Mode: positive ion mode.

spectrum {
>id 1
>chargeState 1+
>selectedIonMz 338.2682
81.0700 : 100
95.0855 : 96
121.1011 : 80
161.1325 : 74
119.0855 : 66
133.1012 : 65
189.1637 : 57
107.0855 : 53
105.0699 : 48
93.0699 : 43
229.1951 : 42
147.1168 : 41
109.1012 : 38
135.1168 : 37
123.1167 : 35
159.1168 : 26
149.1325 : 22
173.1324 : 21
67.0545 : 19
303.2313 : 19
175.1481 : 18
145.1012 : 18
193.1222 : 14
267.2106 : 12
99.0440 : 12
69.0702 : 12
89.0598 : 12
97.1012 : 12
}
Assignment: Likely formula C20H32O3 ([M+NH4]+, ion C20H36NO3+). (p = 0.90). Observed at 6.2 min.
Annotated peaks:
67.0545 C5H7+
69.0702 C5H9+
81.0700 C6H9+
93.0699 C7H9+
95.0855 C7H11+
97.1012 C7H13+
99.0440 C5H7O2+
105.0699 C8H9+
107.0855 C8H11+
109.1012 C8H13+
119.0855 C9H11+
123.1167 C9H15+
135.1168 C10H15+
145.1012 C11H13+
147.1168 C11H15+
149.1325 C11H17+
159.1168 C12H15+
161.1325 C12H17+
173.1324 C13H17+
175.1481 C13H19+
189.1637 C14H21+
193.1222 C12H17O2+
229.1951 C17H25+
267.2106 C20H27+
303.2313 C20H31O2+

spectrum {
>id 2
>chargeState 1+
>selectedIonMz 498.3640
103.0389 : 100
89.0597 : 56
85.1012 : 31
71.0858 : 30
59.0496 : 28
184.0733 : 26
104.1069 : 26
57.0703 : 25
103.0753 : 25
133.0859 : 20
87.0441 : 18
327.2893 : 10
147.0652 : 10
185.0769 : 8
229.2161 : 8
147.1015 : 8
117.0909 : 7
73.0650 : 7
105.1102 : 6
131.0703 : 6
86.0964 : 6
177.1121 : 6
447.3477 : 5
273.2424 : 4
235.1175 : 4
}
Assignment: The ion is C24H52NO9+. (p = 0.99). Observed at 6.2 min.
Annotated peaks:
57.0703 C4H9+
59.0496 C3H7O+
71.0858 C5H11+
73.0650 C4H9O+
85.1012 C6H13+
87.0441 C4H7O2+
89.0597 C4H9O2+
103.0389 C4H7O3+
103.0753 C5H11O2+
117.0909 C6H13O2+
131.0703 C6H11O3+
147.0652 C6H11O4+
147.1015 C7H15O3+
177.1121 C8H17O4+
184.0733 C9H12O4+•
229.2161 C14H29O2+
235.1175 C10H19O6+
273.2424 C16H33O3+

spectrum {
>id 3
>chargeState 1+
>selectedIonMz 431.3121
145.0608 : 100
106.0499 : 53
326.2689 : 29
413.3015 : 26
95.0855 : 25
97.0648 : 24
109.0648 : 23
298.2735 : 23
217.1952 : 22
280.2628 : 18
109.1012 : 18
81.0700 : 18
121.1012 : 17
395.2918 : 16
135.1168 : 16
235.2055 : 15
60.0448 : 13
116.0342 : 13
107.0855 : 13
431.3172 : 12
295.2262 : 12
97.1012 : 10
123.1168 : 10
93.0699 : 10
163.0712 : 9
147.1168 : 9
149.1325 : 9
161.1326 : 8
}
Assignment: Likely formula C22H42N2O6 ([M+H]+, ion C22H43N2O6+). Likely class: Carboxylic acids and derivatives. (p = 0.97). Observed at 6.2 min.
Annotated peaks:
60.0448 C2H6NO+
81.0700 C6H9+
93.0699 C7H9+
95.0855 C7H11+
97.0648 C6H9O+
97.1012 C7H13+
106.0499 C3H8NO3+
107.0855 C8H11+
109.0648 C7H9O+
109.1012 C8H13+
116.0342 C4H6NO3+
123.1168 C9H15+
135.1168 C10H15+
145.0608 C5H9N2O3+
147.1168 C11H15+
149.1325 C11H17+
161.1326 C12H17+
163.0712 C5H11N2O4+
217.1952 C16H25+
235.2055 C16H27O+
280.2628 C18H34NO+
295.2262 C18H31O3+
298.2735 C18H36NO2+
326.2689 C19H36NO3+
395.2918 C22H39N2O4+
413.3015 C22H41N2O5+

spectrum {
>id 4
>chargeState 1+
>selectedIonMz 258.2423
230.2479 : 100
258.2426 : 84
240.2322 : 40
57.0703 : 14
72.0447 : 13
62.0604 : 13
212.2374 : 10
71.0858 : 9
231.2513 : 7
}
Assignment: Likely formula C15H31NO2 ([M+H]+, ion C15H32NO2+). Likely class: Carboxylic acids and derivatives. (p = 0.93). Observed at 6.3 min.
Annotated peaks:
57.0703 C4H9+
62.0604 C2H8NO+
71.0858 C5H11+
72.0447 C3H6NO+
212.2374 C14H30N+
230.2479 C14H32NO+
240.2322 C15H30NO+
258.2426 precursor
Possible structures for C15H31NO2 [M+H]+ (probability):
CCCCCCCCCCCCN(C=O)CCO (in silico) (20%)
other (80%)

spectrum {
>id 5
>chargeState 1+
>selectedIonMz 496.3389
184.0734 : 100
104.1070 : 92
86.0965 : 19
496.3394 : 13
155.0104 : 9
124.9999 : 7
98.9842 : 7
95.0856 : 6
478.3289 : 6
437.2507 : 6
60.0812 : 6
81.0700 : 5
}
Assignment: lysophosphatidylcholine; LPC 16:0; C24H50NO7P; [M+H]+. Branching and the place of the chain on the backbone are not determined. Observed at 6.3 min.
Annotated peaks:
60.0812 C3H10N+
81.0700 C6H9+
86.0965 C5H12N+
95.0856 C7H11+
98.9842 H4O4P+
104.1070 C5H14NO+
124.9999 C2H6O4P+
155.0104 C3H8O5P+
184.0734 C5H15NO4P+
478.3289 C24H49NO6P+
496.3394 precursor

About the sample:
Organism or sample type: Homo sapiens
MS platform: Q Exactive
Study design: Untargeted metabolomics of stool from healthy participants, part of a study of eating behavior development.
This injection: clinical group: healthy; extract: ethanol-water (9:1); material: stool; method: C18 RP-UHPLC, Q Exactive, positive mode
Dataset: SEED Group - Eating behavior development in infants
